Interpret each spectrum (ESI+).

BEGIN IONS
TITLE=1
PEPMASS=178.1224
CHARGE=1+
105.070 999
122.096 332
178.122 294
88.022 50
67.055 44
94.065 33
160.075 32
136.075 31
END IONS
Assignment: Ion formula C11H16NO+; adduct and structure open. Likely class: Benzene and substituted derivatives. Elutes at 2.6 min.
Annotated peaks: 67.055 C5H7+; 105.070 C8H9+ (C3H7NO lost); 122.096 C8H12N+ (C3H4O lost); 178.122 C11H16NO+ precursor

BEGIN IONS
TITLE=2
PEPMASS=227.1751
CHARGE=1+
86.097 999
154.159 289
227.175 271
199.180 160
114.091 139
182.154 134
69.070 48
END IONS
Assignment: Ion formula C12H23N2O2+; adduct and structure open. Elutes at 2.6 min.
Annotated peaks: 69.070 C5H9+; 86.097 C5H12N+; 114.091 C6H12NO+; 154.159 C10H20N+ (C2H3NO2 lost); 182.154 C11H20NO+ (CH3NO lost); 199.180 C11H23N2O+ (CO lost); 227.175 C12H23N2O2+ precursor

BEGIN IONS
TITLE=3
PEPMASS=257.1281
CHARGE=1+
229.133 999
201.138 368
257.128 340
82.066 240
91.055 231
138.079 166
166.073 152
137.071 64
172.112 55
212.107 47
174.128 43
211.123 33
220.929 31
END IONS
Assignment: Ion formula C15H17N2O2+; adduct and structure open. Elutes at 2.6 min.
Annotated peaks: 82.066 C5H8N+; 91.055 C7H7+; 137.071 C7H9N2O+; 138.079 C7H10N2O+•; 166.073 C8H10N2O2+•; 172.112 C12H14N+ (C3H3NO2 lost); 174.128 C12H16N+ (C3HNO2 lost); 201.138 C13H17N2+ (C2O2 lost); 212.107 C14H14NO+ (CH3NO lost); 229.133 C14H17N2O+ (CO lost); 257.128 C15H17N2O2+ precursor

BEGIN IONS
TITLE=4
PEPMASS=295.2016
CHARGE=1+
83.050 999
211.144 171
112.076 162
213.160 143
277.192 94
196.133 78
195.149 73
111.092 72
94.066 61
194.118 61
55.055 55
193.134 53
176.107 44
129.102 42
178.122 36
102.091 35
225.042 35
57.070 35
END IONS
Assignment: C16H27N2O3+; most likely C16H26N2O3 as [M+H]+. No structure assigned. Elutes at 2.6 min.
Annotated peaks: 55.055 C4H7+; 83.050 C5H7O+; 94.066 C6H8N+; 111.092 C6H11N2+; 112.076 C6H10NO+; 129.102 C6H13N2O+; 176.107 C11H14NO+; 193.134 C11H17N2O+; 194.118 C11H16NO2+; 195.149 C11H19N2O+; 196.133 C11H18NO2+ (C5H9NO lost); 211.144 C11H19N2O2+ (C5H8O lost); 213.160 C11H21N2O2+ (C5H6O lost); 277.192 C16H25N2O2+ (H2O lost)

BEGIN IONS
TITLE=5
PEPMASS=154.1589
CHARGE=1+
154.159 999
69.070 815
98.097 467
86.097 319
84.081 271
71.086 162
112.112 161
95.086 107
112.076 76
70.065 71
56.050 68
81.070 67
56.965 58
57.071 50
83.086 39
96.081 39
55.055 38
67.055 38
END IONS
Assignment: Ion formula C10H20N+; adduct and structure open. Elutes at 2.6 min.
Annotated peaks: 55.055 C4H7+ (C6H13N lost); 56.050 C3H6N+ (C7H14 lost); 57.071 C4H9+ (C6H11N lost); 67.055 C5H7+ (C5H13N lost); 69.070 C5H9+ (C5H11N lost); 70.065 C4H8N+ (C6H12 lost); 71.086 C5H11+ (C5H9N lost); 81.070 C6H9+ (C4H11N lost); 83.086 C6H11+ (C4H9N lost); 84.081 C5H10N+ (C5H10 lost); 86.097 C5H12N+ (C5H8 lost); 95.086 C7H11+ (C3H9N lost); 96.081 C6H10N+ (C4H10 lost); 98.097 C6H12N+ (C4H8 lost); 112.112 C7H14N+ (C3H6 lost); 154.159 C10H20N+ precursor

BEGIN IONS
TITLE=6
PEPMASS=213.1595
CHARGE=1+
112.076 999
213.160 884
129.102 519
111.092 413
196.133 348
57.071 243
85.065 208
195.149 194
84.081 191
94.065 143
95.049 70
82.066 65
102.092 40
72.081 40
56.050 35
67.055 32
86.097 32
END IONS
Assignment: Ion formula C11H21N2O2+; adduct and structure open. Elutes at 2.6 min.
Annotated peaks: 57.071 C4H9+; 82.066 C5H8N+; 84.081 C5H10N+; 85.065 C5H9O+; 94.065 C6H8N+; 95.049 C6H7O+; 111.092 C6H11N2+; 112.076 C6H10NO+; 129.102 C6H13N2O+ (C5H8O lost); 195.149 C11H19N2O+ (H2O lost); 196.133 C11H18NO2+ (NH3 lost); 213.160 C11H21N2O2+ precursor

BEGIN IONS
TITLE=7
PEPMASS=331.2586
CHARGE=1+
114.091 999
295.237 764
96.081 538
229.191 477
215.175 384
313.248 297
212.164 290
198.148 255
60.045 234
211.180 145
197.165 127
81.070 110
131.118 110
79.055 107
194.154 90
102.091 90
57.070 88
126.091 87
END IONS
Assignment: C17H35N2O4+; most likely C17H34N2O4 as [M+H]+. No structure assigned. Elutes at 2.7 min.
Annotated peaks: 57.070 C4H9+; 60.045 C2H6NO+; 79.055 C6H7+; 81.070 C6H9+; 96.081 C6H10N+; 102.091 C5H12NO+; 114.091 C6H12NO+; 126.091 C7H12NO+; 131.118 C6H15N2O+; 197.165 C11H21N2O+; 198.148 C11H20NO2+; 211.180 C12H23N2O+; 212.164 C12H22NO2+; 215.175 C11H23N2O2+; 229.191 C12H25N2O2+; 295.237 C17H31N2O2+ (2 H2O lost); 313.248 C17H33N2O3+ (H2O lost)

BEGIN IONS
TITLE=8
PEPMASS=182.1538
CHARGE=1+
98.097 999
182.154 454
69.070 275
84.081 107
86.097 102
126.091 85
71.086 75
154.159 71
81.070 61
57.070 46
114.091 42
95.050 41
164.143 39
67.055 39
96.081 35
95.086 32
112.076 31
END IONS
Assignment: Ion formula C11H20NO+; adduct and structure open. Possibly formed in the source. Elutes at 2.7 min.
Annotated peaks: 57.070 C4H9+; 69.070 C5H9+; 71.086 C5H11+; 81.070 C6H9+; 84.081 C5H10N+ (C6H10O lost); 86.097 C5H12N+ (C6H8O lost); 95.050 C6H7O+ (C5H13N lost); 98.097 C6H12N+ (C5H8O lost); 114.091 C6H12NO+ (C5H8 lost); 126.091 C7H12NO+ (C4H8 lost); 154.159 C10H20N+ (CO lost); 182.154 C11H20NO+ precursor

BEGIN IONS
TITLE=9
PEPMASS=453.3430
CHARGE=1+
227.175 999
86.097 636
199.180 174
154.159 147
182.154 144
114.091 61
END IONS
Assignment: Ion formula C24H45N4O4+; adduct and structure open. Elutes at 2.7 min.
Annotated peaks: 86.097 C5H12N+; 114.091 C6H12NO+; 154.159 C10H20N+; 182.154 C11H20NO+; 199.180 C11H23N2O+; 227.175 C12H23N2O2+

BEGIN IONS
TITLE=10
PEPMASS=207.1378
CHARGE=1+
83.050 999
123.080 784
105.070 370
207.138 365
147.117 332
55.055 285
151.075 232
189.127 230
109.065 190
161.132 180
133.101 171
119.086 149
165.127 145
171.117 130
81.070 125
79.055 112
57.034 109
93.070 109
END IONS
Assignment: Ion formula C13H19O2+; adduct and structure open. Elutes at 2.8 min.
Annotated peaks: 55.055 C4H7+; 57.034 C3H5O+; 79.055 C6H7+; 81.070 C6H9+; 83.050 C5H7O+; 93.070 C7H9+; 105.070 C8H9+; 109.065 C7H9O+ (C6H10O lost); 119.086 C9H11+ (C4H8O2 lost); 123.080 C8H11O+ (C5H8O lost); 133.101 C10H13+ (C3H6O2 lost); 147.117 C11H15+ (C2H4O2 lost); 151.075 C9H11O2+ (C4H8 lost); 161.132 C12H17+ (CH2O2 lost); 165.127 C11H17O+ (C2H2O lost); 171.117 C13H15+ (2 H2O lost); 189.127 C13H17O+ (H2O lost); 207.138 C13H19O2+ precursor

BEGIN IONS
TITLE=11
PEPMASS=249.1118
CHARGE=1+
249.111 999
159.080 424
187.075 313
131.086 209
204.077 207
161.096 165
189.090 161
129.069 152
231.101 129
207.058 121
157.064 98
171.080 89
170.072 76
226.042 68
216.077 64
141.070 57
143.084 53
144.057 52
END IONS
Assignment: Ion formula C14H17O4+; adduct and structure open. Elutes at 2.8 min.
Annotated peaks: 129.069 C10H9+; 131.086 C10H11+; 141.070 C11H9+; 144.057 C10H8O+•; 157.064 C11H9O+ (C3H8O3 lost); 159.080 C11H11O+ (C3H6O3 lost); 161.096 C11H13O+ (C3H4O3 lost); 170.072 C12H10O+•; 171.080 C12H11O+ (C2H6O3 lost); 187.075 C12H11O2+ (C2H6O2 lost); 189.090 C12H13O2+ (C2H4O2 lost); 204.077 C12H12O3+•; 231.101 C14H15O3+ (H2O lost); 249.111 C14H17O4+ precursor

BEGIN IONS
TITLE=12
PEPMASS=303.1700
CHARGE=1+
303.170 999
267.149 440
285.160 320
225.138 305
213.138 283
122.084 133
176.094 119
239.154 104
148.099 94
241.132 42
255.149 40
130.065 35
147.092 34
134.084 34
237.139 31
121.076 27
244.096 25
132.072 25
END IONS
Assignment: C17H23N2O3+; most likely C17H22N2O3 as [M+H]+. No structure assigned. Elutes at 2.8 min.
Annotated peaks: 121.076 C7H9N2+; 122.084 C7H10N2+•; 130.065 C9H8N+; 147.092 C9H11N2+; 148.099 C9H12N2+•; 176.094 C10H12N2O+•; 213.138 C14H17N2+ (C3H6O3 lost); 225.138 C15H17N2+ (C2H6O3 lost); 237.139 C16H17N2+ (CH6O3 lost); 239.154 C16H19N2+ (CH2O2 + H2O lost); 244.096 C14H14NO3+ (C3H9N lost); 255.149 C16H19N2O+ (CH4O2 lost); 267.149 C17H19N2O+ (2 H2O lost); 285.160 C17H21N2O2+ (H2O lost); 303.170 C17H23N2O3+ precursor

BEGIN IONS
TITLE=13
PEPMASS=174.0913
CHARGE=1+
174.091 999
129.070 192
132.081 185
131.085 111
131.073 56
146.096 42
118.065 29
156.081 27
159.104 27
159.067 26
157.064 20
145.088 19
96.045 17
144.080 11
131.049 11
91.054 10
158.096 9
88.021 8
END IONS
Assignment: C11H12NO+; most likely C11H11NO as [M+H]+. No structure assigned. Elutes at 2.8 min.
Annotated peaks: 91.054 C7H7+ (C4H5NO lost); 96.045 C5H6NO+ (C6H6 lost); 118.065 C8H8N+ (C3H4O lost); 129.070 C10H9+ (CH3NO lost); 131.049 C9H7O+ (C2H5N lost); 131.085 C10H11+ (HNCO lost); 132.081 C9H10N+ (C2H2O lost); 144.080 C10H10N+ (CH2O lost); 146.096 C10H12N+ (CO lost); 156.081 C11H10N+ (H2O lost); 157.064 C11H9O+ (NH3 lost); 159.067 C10H9NO+•; 174.091 C11H12NO+ precursor

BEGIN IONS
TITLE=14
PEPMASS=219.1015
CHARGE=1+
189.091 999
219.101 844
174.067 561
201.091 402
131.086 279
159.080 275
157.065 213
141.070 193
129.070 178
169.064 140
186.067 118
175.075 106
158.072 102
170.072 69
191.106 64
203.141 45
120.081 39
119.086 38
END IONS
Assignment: Ion formula C13H15O3+; adduct and structure open. Elutes at 2.8 min.
Annotated peaks: 129.070 C10H9+ (C3H6O3 lost); 131.086 C10H11+ (C3H4O3 lost); 141.070 C11H9+ (C2H6O3 lost); 157.065 C11H9O+ (C2H6O2 lost); 158.072 C11H10O+•; 159.080 C11H11O+ (C2H4O2 lost); 169.064 C12H9O+ (CH6O2 lost); 174.067 C11H10O2+•; 175.075 C11H11O2+ (C2H4O lost); 186.067 C12H10O2+•; 189.091 C12H13O2+ (CH2O lost); 201.091 C13H13O2+ (H2O lost); 219.101 C13H15O3+ precursor

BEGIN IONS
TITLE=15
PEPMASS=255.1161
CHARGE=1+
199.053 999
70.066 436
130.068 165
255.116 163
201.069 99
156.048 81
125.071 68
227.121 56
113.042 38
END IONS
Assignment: Ion formula C12H19N2O2S+; adduct and structure open. Elutes at 2.8 min.
Annotated peaks: 70.066 C4H8N+; 125.071 C6H9N2O+; 130.068 C6H12NS+; 156.048 C7H10NOS+ (C5H9NO lost); 199.053 C8H11N2O2S+ (C4H8 lost); 201.069 C8H13N2O2S+ (C4H6 lost); 227.121 C11H19N2OS+ (CO lost); 255.116 C12H19N2O2S+ precursor

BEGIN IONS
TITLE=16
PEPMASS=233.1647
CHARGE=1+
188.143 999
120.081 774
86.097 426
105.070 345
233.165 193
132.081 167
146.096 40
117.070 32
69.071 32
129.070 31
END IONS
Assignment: Ion formula C14H21N2O+; adduct and structure open. Elutes at 2.8 min.
Annotated peaks: 86.097 C5H12N+; 105.070 C8H9+; 120.081 C8H10N+; 132.081 C9H10N+; 188.143 C13H18N+ (CH3NO lost); 233.165 C14H21N2O+ precursor

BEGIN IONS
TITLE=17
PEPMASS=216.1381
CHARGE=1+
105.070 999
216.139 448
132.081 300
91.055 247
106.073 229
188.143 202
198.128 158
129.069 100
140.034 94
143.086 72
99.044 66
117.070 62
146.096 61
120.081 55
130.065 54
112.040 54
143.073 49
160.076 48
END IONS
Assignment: Ion formula C14H18NO+; adduct and structure open. Elutes at 2.9 min.
Annotated peaks: 91.055 C7H7+; 105.070 C8H9+; 117.070 C9H9+ (C5H9NO lost); 120.081 C8H10N+ (C6H8O lost); 129.069 C10H9+ (C4H9NO lost); 130.065 C9H8N+ (C5H10O lost); 132.081 C9H10N+ (C5H8O lost); 143.086 C11H11+ (C3H7NO lost); 146.096 C10H12N+ (C4H6O lost); 160.076 C10H10NO+ (C4H8 lost); 188.143 C13H18N+ (CO lost); 198.128 C14H16N+ (H2O lost); 216.139 C14H18NO+ precursor

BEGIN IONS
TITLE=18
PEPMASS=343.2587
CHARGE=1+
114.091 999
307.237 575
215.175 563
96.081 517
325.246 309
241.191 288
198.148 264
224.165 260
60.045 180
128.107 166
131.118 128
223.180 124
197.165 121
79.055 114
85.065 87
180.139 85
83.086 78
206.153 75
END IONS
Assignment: C18H35N2O4+; most likely C18H34N2O4 as [M+H]+. No structure assigned. Elutes at 2.9 min.
Annotated peaks: 60.045 C2H6NO+; 79.055 C6H7+; 83.086 C6H11+; 85.065 C5H9O+; 96.081 C6H10N+; 114.091 C6H12NO+; 128.107 C7H14NO+; 131.118 C6H15N2O+; 180.139 C11H18NO+; 197.165 C11H21N2O+; 198.148 C11H20NO2+; 215.175 C11H23N2O2+; 223.180 C13H23N2O+; 224.165 C13H22NO2+; 241.191 C13H25N2O2+

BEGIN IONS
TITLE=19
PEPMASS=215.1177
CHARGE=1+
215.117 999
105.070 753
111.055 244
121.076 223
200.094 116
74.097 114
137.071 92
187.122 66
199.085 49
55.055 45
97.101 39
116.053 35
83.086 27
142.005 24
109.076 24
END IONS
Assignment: C13H15N2O+; most likely C13H14N2O as [M+H]+. No structure assigned. Elutes at 2.9 min.
Annotated peaks: 55.055 C4H7+; 105.070 C8H9+; 111.055 C5H7N2O+; 121.076 C7H9N2+ (C6H6O lost); 137.071 C7H9N2O+ (C6H6 lost); 200.094 C12H12N2O+•; 215.117 C13H15N2O+ precursor

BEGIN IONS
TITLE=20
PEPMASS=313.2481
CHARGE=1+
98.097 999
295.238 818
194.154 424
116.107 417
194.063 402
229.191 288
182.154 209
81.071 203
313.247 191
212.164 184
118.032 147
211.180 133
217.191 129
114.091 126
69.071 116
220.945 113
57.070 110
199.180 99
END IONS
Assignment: Ion formula C17H33N2O3+; adduct and structure open. Elutes at 2.9 min.
Annotated peaks: 57.070 C4H9+; 69.071 C5H9+; 81.071 C6H9+; 98.097 C6H12N+; 114.091 C6H12NO+; 116.107 C6H14NO+; 182.154 C11H20NO+; 194.154 C12H20NO+; 199.180 C11H23N2O+; 211.180 C12H23N2O+; 212.164 C12H22NO2+; 217.191 C11H25N2O2+ (C6H8O lost); 229.191 C12H25N2O2+ (C5H8O lost); 295.238 C17H31N2O2+ (H2O lost); 313.247 C17H33N2O3+ precursor

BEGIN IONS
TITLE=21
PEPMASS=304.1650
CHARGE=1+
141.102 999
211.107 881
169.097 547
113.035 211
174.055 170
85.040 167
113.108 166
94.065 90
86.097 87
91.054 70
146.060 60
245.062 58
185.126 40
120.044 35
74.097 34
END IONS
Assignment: C16H22N3O3+; most likely C16H21N3O3 as [M+H]+. No structure assigned. Elutes at 2.9 min.
Annotated peaks: 85.040 C3H5N2O+; 86.097 C5H12N+; 91.054 C7H7+; 94.065 C6H8N+; 113.035 C4H5N2O2+; 113.108 C6H13N2+; 141.102 C7H13N2O+; 146.060 C9H8NO+; 169.097 C8H13N2O2+; 174.055 C10H8NO2+; 211.107 C10H15N2O3+ (C6H7N lost)
Candidates for C16H21N3O3 [M+H]+, with the chance of each: CC(C)CC1NC(=O)C(CC(=O)Nc2ccccc2)NC1=O (in silico) (0.16); not listed (0.84)

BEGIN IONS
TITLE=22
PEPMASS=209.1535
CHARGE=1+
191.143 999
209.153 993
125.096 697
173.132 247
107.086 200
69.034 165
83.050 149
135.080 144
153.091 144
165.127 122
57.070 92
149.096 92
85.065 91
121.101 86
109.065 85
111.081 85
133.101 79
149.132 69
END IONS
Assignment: Ion formula C13H21O2+; adduct and structure open. Elutes at 3.0 min.
Annotated peaks: 57.070 C4H9+; 69.034 C4H5O+; 83.050 C5H7O+; 85.065 C5H9O+; 107.086 C8H11+; 109.065 C7H9O+; 111.081 C7H11O+ (C6H10O lost); 121.101 C9H13+ (C4H8O2 lost); 125.096 C8H13O+ (C5H8O lost); 133.101 C10H13+ (C3H8O2 lost); 135.080 C9H11O+ (C4H10O lost); 149.096 C10H13O+ (C3H8O lost); 149.132 C11H17+ (C2H4O2 lost); 153.091 C9H13O2+ (C4H8 lost); 165.127 C11H17O+ (C2H4O lost); 173.132 C13H17+ (2 H2O lost); 191.143 C13H19O+ (H2O lost); 209.153 C13H21O2+ precursor

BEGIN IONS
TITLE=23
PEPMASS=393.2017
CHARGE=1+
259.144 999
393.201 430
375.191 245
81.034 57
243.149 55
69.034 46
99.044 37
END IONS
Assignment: C20H29N2O6+; most likely C20H28N2O6 as [M+H]+. No structure assigned. Elutes at 3.0 min.
Annotated peaks: 69.034 C4H5O+; 81.034 C5H5O+; 243.149 C15H19N2O+; 259.144 C15H19N2O2+; 375.191 C20H27N2O5+ (H2O lost); 393.201 C20H29N2O6+ precursor
Candidates for C20H28N2O6 [M+H]+, with the chance of each: Hunanamycin A, Cc1cc2c3c(c1C)C(C)(C)CCn3c(=O)c(=O)n2CC(O)C(O)C(O)CO (0.49); Cc1cc2nc(OCC(O)C(O)C(O)CO)c(=O)n3c2c(c1C)C(C)(C)CC3 (0.17); not listed (0.34)

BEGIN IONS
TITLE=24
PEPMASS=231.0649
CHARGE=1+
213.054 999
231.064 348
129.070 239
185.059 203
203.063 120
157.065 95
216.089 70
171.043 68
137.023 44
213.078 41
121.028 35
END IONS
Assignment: C13H11O4+; most likely C13H10O4 as [M+H]+. No structure assigned. Elutes at 3.0 min.
Annotated peaks: 129.070 C10H9+; 137.023 C7H5O3+ (C6H6O lost); 157.065 C11H9O+ (C2H2O3 lost); 171.043 C11H7O2+ (C2H4O2 lost); 185.059 C12H9O2+ (CH2O2 lost); 213.054 C13H9O3+ (H2O lost); 231.064 C13H11O4+ precursor
Candidates for C13H10O4 [M+H]+, with the chance of each: 5-OH-3-methylnaphtho[2-3-c]furan-4,9-dione, Cc1occ2c1C(=O)C1C(O)=CC=CC1C2=O (0.09); Nocardione A, CC1CC2=C(O1)c1cccc(O)c1C(=O)C2=O (0.03); not listed (0.88)

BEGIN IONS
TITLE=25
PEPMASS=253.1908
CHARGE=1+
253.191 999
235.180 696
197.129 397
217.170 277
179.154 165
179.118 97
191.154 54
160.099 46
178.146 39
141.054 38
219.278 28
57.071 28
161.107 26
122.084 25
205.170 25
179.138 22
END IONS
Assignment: C14H25N2O2+; most likely C14H24N2O2 as [M+H]+. No structure assigned. Likely class: Benzene and substituted derivatives. Elutes at 3.0 min.
Annotated peaks: 179.118 C10H15N2O+ (C4H10O lost); 179.154 C11H19N2+ (C3H6O2 lost); 191.154 C12H19N2+ (C2H6O2 lost); 197.129 C10H17N2O2+ (C4H8 lost); 217.170 C14H21N2+ (2 H2O lost); 235.180 C14H23N2O+ (H2O lost); 253.191 C14H25N2O2+ precursor

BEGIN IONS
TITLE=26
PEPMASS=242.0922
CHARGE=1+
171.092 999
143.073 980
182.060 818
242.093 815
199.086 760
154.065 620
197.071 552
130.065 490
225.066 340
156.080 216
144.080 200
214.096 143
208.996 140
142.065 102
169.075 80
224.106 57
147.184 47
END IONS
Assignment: C13H12N3O2+; most likely C13H11N3O2 as [M+H]+. No structure assigned. Elutes at 3.0 min.
Annotated peaks: 130.065 C9H8N+; 142.065 C10H8N+; 143.073 C10H9N+•; 144.080 C10H10N+ (C3H2N2O2 lost); 154.065 C11H8N+ (C2H4N2O2 lost); 156.080 C11H10N+ (C2H2N2O2 lost); 171.092 C11H11N2+ (C2HNO2 lost); 182.060 C12H8NO+ (CH4N2O lost); 197.071 C12H9N2O+ (CH3NO lost); 199.086 C12H11N2O+ (HNCO lost); 225.066 C13H9N2O2+ (NH3 lost); 242.093 C13H12N3O2+ precursor
Candidates for C13H11N3O2 [M+H]+, with the chance of each: O=C1NC(=O)N2Cc3[nH]c4ccccc4c3CC12 (0.47); not listed (0.53)

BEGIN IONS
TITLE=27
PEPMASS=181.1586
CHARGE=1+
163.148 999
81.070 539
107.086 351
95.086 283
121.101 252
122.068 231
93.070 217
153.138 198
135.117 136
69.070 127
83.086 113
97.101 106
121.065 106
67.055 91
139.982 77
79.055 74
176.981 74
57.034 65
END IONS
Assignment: Ion formula C12H21O+; adduct and structure open. Elutes at 3.0 min.
Annotated peaks: 57.034 C3H5O+; 67.055 C5H7+; 69.070 C5H9+; 79.055 C6H7+; 81.070 C6H9+; 83.086 C6H11+ (C6H10O lost); 93.070 C7H9+ (C5H12O lost); 95.086 C7H11+ (C5H10O lost); 97.101 C7H13+ (C5H8O lost); 107.086 C8H11+ (C4H10O lost); 121.101 C9H13+ (C3H8O lost); 135.117 C10H15+ (C2H6O lost); 163.148 C12H19+ (H2O lost)

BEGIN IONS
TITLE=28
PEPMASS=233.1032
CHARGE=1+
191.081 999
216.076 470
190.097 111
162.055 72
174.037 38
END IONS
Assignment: C11H13N4O2+; most likely C11H12N4O2 as [M+H]+. No structure assigned. Elutes at 3.0 min.
Annotated peaks: 162.055 C9H8NO2+ (C2H5N3 lost); 190.097 C10H12N3O+ (HNCO lost); 191.081 C10H11N2O2+ (CH2N2 lost); 216.076 C11H10N3O2+ (NH3 lost)

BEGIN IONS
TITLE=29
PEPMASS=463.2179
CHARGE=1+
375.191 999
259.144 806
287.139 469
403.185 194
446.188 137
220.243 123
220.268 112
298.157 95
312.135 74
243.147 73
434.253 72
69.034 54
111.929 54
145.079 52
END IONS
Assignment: Ion formula C22H31N4O7+; adduct and structure open. Elutes at 3.0 min.
Annotated peaks: 69.034 C4H5O+; 259.144 C15H19N2O2+; 287.139 C16H19N2O3+; 312.135 C17H18N3O3+; 375.191 C20H27N2O5+ (C2H4N2O2 lost)

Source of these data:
Organism or sample type: Streptomyces sp.
MS platform: Q Exactive HF
Data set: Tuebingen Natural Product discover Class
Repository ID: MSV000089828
